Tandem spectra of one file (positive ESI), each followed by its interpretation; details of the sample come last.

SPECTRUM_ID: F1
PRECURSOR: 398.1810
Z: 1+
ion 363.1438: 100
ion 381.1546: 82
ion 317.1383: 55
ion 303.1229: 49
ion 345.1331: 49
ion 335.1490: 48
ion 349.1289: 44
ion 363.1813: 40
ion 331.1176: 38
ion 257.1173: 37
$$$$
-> C19H28NO8+; most likely C19H24O8 as [M+NH4]+. No structure assigned. Confidence 0.99. It comes off at 333 s.
Assigned peaks: 257.1173: C16H17O3+; 303.1229: C17H19O5+ loss of C2H9NO3; 317.1383: C18H21O5+ loss of CH7NO3; 331.1176: C18H19O6+ loss of CH9NO2; 335.1490: C18H23O6+ loss of CH5NO2; 345.1331: C19H21O6+ loss of 2 H2O + NH3; 349.1289: C18H21O7+ loss of CH7NO; 363.1438: C19H23O7+ loss of H2O + NH3; 381.1546: C19H25O8+ loss of NH3

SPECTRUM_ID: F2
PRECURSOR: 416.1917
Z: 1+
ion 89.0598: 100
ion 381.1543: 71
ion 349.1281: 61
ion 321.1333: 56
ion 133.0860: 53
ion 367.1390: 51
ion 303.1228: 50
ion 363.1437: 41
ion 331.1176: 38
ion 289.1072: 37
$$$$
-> Ion formula C19H30NO9+; adduct and structure open. Confidence 0.99. It comes off at 343 s.
Assigned peaks: 89.0598: C4H9O2+; 133.0860: C6H13O3+; 289.1072: C16H17O5+; 303.1228: C17H19O5+; 321.1333: C17H21O6+ loss of C2H9NO3; 331.1176: C18H19O6+ loss of CH11NO3; 349.1281: C18H21O7+ loss of CH9NO2; 363.1437: C19H23O7+ loss of 2 H2O + NH3; 367.1390: C18H23O8+ loss of CH7NO; 381.1543: C19H25O8+ loss of H2O + NH3

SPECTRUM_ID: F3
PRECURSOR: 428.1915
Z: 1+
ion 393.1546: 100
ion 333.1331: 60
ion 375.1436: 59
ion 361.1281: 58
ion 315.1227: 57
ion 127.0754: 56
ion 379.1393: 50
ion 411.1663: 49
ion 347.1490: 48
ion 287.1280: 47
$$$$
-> C20H30NO9+; most likely C20H26O9 as [M+NH4]+. No structure assigned. Confidence 0.97. It comes off at 332 s.
Assigned peaks: 127.0754: C7H11O2+; 287.1280: C17H19O4+; 315.1227: C18H19O5+; 333.1331: C18H21O6+ loss of C2H9NO3; 347.1490: C19H23O6+ loss of CH7NO3; 361.1281: C19H21O7+ loss of CH9NO2; 375.1436: C20H23O7+ loss of 2 H2O + NH3; 379.1393: C19H23O8+ loss of CH7NO; 393.1546: C20H25O8+ loss of H2O + NH3; 411.1663: C20H27O9+ loss of NH3

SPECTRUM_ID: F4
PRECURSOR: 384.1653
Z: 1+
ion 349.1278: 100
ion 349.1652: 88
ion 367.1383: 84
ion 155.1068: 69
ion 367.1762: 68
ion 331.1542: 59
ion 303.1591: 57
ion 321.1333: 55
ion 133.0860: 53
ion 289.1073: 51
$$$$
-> Ion formula C18H26NO8+; adduct and structure open. Confidence 1.00. It comes off at 336 s.
Assigned peaks: 133.0860: C6H13O3+; 155.1068: C9H15O2+; 289.1073: C16H17O5+ loss of C2H9NO3; 321.1333: C17H21O6+ loss of CH5NO2; 349.1278: C18H21O7+ loss of H2O + NH3; 367.1383: C18H23O8+ loss of NH3

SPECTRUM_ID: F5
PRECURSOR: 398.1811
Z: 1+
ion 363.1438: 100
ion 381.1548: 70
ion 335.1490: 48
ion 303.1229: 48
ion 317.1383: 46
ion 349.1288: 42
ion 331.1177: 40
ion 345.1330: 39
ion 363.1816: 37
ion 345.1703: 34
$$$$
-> C19H28NO8+; most likely C19H24O8 as [M+NH4]+. No structure assigned. Confidence 0.99. It comes off at 339 s.
Assigned peaks: 303.1229: C17H19O5+ loss of C2H9NO3; 317.1383: C18H21O5+ loss of CH7NO3; 331.1177: C18H19O6+ loss of CH9NO2; 335.1490: C18H23O6+ loss of CH5NO2; 345.1330: C19H21O6+ loss of 2 H2O + NH3; 349.1288: C18H21O7+ loss of CH7NO; 363.1438: C19H23O7+ loss of H2O + NH3; 381.1548: C19H25O8+ loss of NH3

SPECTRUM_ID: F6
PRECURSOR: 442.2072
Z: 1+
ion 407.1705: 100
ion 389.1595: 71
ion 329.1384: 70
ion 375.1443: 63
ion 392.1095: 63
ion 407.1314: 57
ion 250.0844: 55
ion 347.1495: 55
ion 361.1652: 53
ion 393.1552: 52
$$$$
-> C21H32NO9+; most likely C21H28O9 as [M+NH4]+. No structure assigned. Confidence 0.96. It comes off at 338 s.
Assigned peaks: 250.0844: C13H14O5+•; 329.1384: C19H21O5+; 347.1495: C19H23O6+ loss of C2H9NO3; 361.1652: C20H25O6+ loss of CH7NO3; 375.1443: C20H23O7+ loss of CH9NO2; 389.1595: C21H25O7+ loss of 2 H2O + NH3; 393.1552: C20H25O8+ loss of CH7NO; 407.1705: C21H27O8+ loss of H2O + NH3

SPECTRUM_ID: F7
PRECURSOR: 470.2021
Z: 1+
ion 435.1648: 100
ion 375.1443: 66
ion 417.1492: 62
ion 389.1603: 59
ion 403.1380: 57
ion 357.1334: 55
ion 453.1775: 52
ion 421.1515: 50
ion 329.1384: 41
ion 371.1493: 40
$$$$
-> C22H32NO10+; most likely C22H28O10 as [M+NH4]+. No structure assigned. Confidence 0.98. It comes off at 333 s.
Assigned peaks: 329.1384: C19H21O5+; 357.1334: C20H21O6+; 371.1493: C21H23O6+ loss of CH9NO4; 375.1443: C20H23O7+ loss of C2H9NO3; 389.1603: C21H25O7+ loss of CH7NO3; 403.1380: C21H23O8+ loss of CH9NO2; 435.1648: C22H27O9+ loss of H2O + NH3

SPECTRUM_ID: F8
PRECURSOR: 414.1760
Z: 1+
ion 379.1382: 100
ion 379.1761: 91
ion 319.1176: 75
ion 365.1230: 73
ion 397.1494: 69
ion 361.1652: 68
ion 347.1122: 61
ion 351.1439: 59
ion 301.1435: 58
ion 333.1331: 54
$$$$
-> C19H28NO9+; most likely C19H24O9 as [M+NH4]+. No structure assigned. Confidence 0.99. It comes off at 343 s.
Assigned peaks: 301.1435: C18H21O4+; 319.1176: C17H19O6+ loss of C2H9NO3; 333.1331: C18H21O6+ loss of CH7NO3; 347.1122: C18H19O7+ loss of CH9NO2; 351.1439: C18H23O7+ loss of CH5NO2; 365.1230: C18H21O8+ loss of CH7NO; 379.1382: C19H23O8+ loss of H2O + NH3; 397.1494: C19H25O9+ loss of NH3

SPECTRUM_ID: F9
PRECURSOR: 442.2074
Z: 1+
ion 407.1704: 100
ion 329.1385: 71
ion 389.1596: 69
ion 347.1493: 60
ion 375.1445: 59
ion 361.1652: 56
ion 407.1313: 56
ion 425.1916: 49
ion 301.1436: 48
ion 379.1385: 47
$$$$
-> C21H32NO9+; most likely C21H28O9 as [M+NH4]+. No structure assigned. Confidence 0.97. It comes off at 332 s.
Assigned peaks: 301.1436: C18H21O4+; 329.1385: C19H21O5+; 347.1493: C19H23O6+ loss of C2H9NO3; 361.1652: C20H25O6+ loss of CH7NO3; 375.1445: C20H23O7+ loss of CH9NO2; 379.1385: C19H23O8+ loss of C2H9NO; 389.1596: C21H25O7+ loss of 2 H2O + NH3; 407.1704: C21H27O8+ loss of H2O + NH3

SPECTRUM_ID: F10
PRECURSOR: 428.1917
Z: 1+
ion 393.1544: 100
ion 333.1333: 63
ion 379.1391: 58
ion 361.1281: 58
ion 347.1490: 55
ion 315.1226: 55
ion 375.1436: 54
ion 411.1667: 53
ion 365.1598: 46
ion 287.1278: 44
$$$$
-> C20H30NO9+; most likely C20H26O9 as [M+NH4]+. No structure assigned. Confidence 0.96. It comes off at 338 s.
Assigned peaks: 287.1278: C17H19O4+; 315.1226: C18H19O5+; 333.1333: C18H21O6+ loss of C2H9NO3; 347.1490: C19H23O6+ loss of CH7NO3; 361.1281: C19H21O7+ loss of CH9NO2; 365.1598: C19H25O7+ loss of CH5NO2; 375.1436: C20H23O7+ loss of 2 H2O + NH3; 379.1391: C19H23O8+ loss of CH7NO; 393.1544: C20H25O8+ loss of H2O + NH3

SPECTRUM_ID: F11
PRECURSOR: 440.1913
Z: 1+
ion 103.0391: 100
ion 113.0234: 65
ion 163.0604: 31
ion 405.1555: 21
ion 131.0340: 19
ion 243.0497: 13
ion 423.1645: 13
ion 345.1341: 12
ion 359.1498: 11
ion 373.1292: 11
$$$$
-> C21H30NO9+; most likely C21H26O9 as [M+NH4]+. No structure assigned. Confidence 0.94. It comes off at 341 s.
Assigned peaks: 103.0391: C4H7O3+; 113.0234: C5H5O3+; 131.0340: C5H7O4+; 163.0604: C6H11O5+; 243.0497: C10H11O7+; 345.1341: C19H21O6+ loss of C2H9NO3; 359.1498: C20H23O6+ loss of CH7NO3; 373.1292: C20H21O7+ loss of CH9NO2; 405.1555: C21H25O8+ loss of H2O + NH3; 423.1645: C21H27O9+ loss of NH3

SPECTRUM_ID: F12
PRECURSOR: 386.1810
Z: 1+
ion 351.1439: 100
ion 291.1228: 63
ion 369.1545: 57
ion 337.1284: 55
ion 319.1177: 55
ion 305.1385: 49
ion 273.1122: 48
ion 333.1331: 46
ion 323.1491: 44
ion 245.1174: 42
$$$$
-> C18H28NO8+; most likely C18H24O8 as [M+NH4]+. No structure assigned. Confidence 0.99. It comes off at 342 s.
Assigned peaks: 245.1174: C15H17O3+; 273.1122: C16H17O4+; 291.1228: C16H19O5+ loss of C2H9NO3; 305.1385: C17H21O5+ loss of CH7NO3; 319.1177: C17H19O6+ loss of CH9NO2; 323.1491: C17H23O6+ loss of CH5NO2; 333.1331: C18H21O6+ loss of 2 H2O + NH3; 337.1284: C17H21O7+ loss of CH7NO; 351.1439: C18H23O7+ loss of H2O + NH3; 369.1545: C18H25O8+ loss of NH3

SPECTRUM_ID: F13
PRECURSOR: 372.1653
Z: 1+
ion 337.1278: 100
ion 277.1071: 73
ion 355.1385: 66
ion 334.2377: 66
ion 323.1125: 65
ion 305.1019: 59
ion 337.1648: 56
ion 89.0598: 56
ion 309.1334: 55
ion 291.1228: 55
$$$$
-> C17H26NO8+; most likely C17H22O8 as [M+NH4]+. No structure assigned. Confidence 0.98. It comes off at 335 s.
Assigned peaks: 89.0598: C4H9O2+; 277.1071: C15H17O5+ loss of C2H9NO3; 291.1228: C16H19O5+ loss of CH7NO3; 305.1019: C16H17O6+ loss of CH9NO2; 309.1334: C16H21O6+ loss of CH5NO2; 323.1125: C16H19O7+ loss of CH7NO; 337.1278: C17H21O7+ loss of H2O + NH3; 355.1385: C17H23O8+ loss of NH3

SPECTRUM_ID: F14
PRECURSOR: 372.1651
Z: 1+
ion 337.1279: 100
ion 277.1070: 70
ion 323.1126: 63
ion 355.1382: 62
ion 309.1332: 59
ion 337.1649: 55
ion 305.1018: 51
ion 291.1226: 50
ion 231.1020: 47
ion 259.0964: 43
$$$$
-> C17H26NO8+; most likely C17H22O8 as [M+NH4]+. No structure assigned. Confidence 0.99. It comes off at 341 s.
Assigned peaks: 231.1020: C14H15O3+; 259.0964: C15H15O4+; 277.1070: C15H17O5+ loss of C2H9NO3; 291.1226: C16H19O5+ loss of CH7NO3; 305.1018: C16H17O6+ loss of CH9NO2; 309.1332: C16H21O6+ loss of CH5NO2; 323.1126: C16H19O7+ loss of CH7NO; 337.1279: C17H21O7+ loss of H2O + NH3; 355.1382: C17H23O8+ loss of NH3

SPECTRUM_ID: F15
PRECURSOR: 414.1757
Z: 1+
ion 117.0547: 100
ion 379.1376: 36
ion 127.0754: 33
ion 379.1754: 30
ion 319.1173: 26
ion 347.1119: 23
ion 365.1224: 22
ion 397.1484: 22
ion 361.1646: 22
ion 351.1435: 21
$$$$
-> C19H28NO9+; most likely C19H24O9 as [M+NH4]+. No structure assigned. Confidence 0.95. It comes off at 337 s.
Assigned peaks: 117.0547: C5H9O3+; 127.0754: C7H11O2+; 319.1173: C17H19O6+ loss of C2H9NO3; 347.1119: C18H19O7+ loss of CH9NO2; 351.1435: C18H23O7+ loss of CH5NO2; 365.1224: C18H21O8+ loss of CH7NO

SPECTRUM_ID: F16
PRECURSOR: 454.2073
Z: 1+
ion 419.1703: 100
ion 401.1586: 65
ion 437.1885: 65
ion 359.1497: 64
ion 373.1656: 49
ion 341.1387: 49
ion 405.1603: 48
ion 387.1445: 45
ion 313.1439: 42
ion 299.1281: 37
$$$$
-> C22H32NO9+; most likely C22H28O9 as [M+NH4]+. No structure assigned. Confidence 0.97. It comes off at 341 s.
Assigned peaks: 313.1439: C19H21O4+; 341.1387: C20H21O5+; 359.1497: C20H23O6+ loss of C2H9NO3; 373.1656: C21H25O6+ loss of CH7NO3; 387.1445: C21H23O7+ loss of CH9NO2; 419.1703: C22H27O8+ loss of H2O + NH3

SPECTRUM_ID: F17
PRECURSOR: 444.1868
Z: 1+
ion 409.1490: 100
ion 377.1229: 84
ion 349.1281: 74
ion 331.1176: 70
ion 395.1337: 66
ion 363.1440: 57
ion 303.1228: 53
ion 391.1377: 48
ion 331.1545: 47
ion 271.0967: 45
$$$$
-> C20H30NO10+; most likely C20H26O10 as [M+NH4]+. No structure assigned. Confidence 0.98. It comes off at 338 s.
Assigned peaks: 303.1228: C17H19O5+; 331.1176: C18H19O6+; 331.1545: C19H23O5+; 349.1281: C18H21O7+ loss of C2H9NO3; 363.1440: C19H23O7+ loss of CH7NO3; 377.1229: C19H21O8+ loss of CH9NO2; 395.1337: C19H23O9+ loss of CH7NO; 409.1490: C20H25O9+ loss of H2O + NH3

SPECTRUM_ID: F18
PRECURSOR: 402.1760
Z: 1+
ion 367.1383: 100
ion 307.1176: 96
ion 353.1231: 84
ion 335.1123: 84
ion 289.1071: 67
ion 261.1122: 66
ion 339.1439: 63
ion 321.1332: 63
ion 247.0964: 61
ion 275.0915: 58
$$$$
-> C18H28NO9+; most likely C18H24O9 as [M+NH4]+. No structure assigned. Confidence 0.98. It comes off at 339 s.
Assigned peaks: 261.1122: C15H17O4+; 275.0915: C15H15O5+; 289.1071: C16H17O5+; 307.1176: C16H19O6+ loss of C2H9NO3; 321.1332: C17H21O6+ loss of CH7NO3; 335.1123: C17H19O7+ loss of CH9NO2; 339.1439: C17H23O7+ loss of CH5NO2; 353.1231: C17H21O8+ loss of CH7NO; 367.1383: C18H23O8+ loss of H2O + NH3

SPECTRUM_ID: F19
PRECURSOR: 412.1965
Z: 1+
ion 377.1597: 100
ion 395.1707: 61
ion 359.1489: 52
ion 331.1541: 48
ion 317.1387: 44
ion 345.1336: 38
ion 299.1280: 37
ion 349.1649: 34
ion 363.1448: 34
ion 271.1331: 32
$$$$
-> C20H30NO8+; most likely C20H26O8 as [M+NH4]+. No structure assigned. Confidence 0.99. It comes off at 336 s.
Assigned peaks: 271.1331: C17H19O3+; 299.1280: C18H19O4+; 317.1387: C18H21O5+ loss of C2H9NO3; 331.1541: C19H23O5+ loss of CH7NO3; 345.1336: C19H21O6+ loss of CH9NO2; 349.1649: C19H25O6+ loss of CH5NO2; 359.1489: C20H23O6+ loss of 2 H2O + NH3; 363.1448: C19H23O7+ loss of CH7NO; 377.1597: C20H25O7+ loss of H2O + NH3; 395.1707: C20H27O8+ loss of NH3

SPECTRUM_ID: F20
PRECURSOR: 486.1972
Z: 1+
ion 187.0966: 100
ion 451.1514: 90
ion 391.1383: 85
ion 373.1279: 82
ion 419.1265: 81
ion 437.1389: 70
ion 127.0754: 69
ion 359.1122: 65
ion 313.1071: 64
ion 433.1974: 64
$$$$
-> C22H32NO11+; most likely C22H28O11 as [M+NH4]+. No structure assigned. Confidence 0.93. It comes off at 343 s.
Assigned peaks: 127.0754: C7H11O2+; 187.0966: C9H15O4+; 359.1122: C19H19O7+; 373.1279: C20H21O7+; 391.1383: C20H23O8+ loss of C2H9NO3

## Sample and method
Source given for the study: Ocean Environmental Samples
Mass spectrometer: Q Exactive
Method: Q Exactive
Study: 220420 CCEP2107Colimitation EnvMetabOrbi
